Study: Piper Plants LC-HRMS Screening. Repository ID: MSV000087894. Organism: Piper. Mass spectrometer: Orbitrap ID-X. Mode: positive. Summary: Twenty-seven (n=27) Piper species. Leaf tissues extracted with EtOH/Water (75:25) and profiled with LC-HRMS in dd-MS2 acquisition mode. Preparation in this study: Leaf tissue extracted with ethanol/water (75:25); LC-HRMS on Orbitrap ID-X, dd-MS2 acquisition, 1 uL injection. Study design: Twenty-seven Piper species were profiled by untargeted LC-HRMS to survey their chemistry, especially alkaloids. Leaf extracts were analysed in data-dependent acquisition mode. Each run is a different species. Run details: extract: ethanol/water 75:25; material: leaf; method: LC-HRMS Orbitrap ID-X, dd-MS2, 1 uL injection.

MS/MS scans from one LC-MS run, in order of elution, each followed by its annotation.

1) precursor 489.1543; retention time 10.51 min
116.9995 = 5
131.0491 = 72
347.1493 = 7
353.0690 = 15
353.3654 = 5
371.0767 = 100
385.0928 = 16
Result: No annotation.

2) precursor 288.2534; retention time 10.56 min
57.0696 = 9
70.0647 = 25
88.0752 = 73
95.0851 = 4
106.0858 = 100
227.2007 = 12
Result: [M+H]+, C16H33NO3, CCCCCCCCCCCC(=O)N(CCO)CCO, Lauryl diethanolamide [level 2] Branching and double-bond position are not determined by this spectrum.
Peaks:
  m/z 227.2007 C14H27O2+
  m/z 106.0858 C4H12NO2+
  m/z 95.0851 C7H11+
  m/z 88.0752 C4H10NO+
  m/z 70.0647 C4H8N+
  m/z 57.0696 C4H9+

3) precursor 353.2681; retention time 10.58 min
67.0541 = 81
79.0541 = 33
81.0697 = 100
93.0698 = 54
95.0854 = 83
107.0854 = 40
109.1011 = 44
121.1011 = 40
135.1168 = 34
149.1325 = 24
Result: [M+H]+ of MG 18:3, C21H36O4. (p = 0.93).
Peaks:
  m/z 149.1325 C11H17+
  m/z 135.1168 C10H15+
  m/z 121.1011 C9H13+
  m/z 109.1011 C8H13+
  m/z 107.0854 C8H11+
  m/z 95.0854 C7H11+
  m/z 93.0698 C7H9+
  m/z 81.0697 C6H9+
  m/z 79.0541 C6H7+
  m/z 67.0541 C5H7+
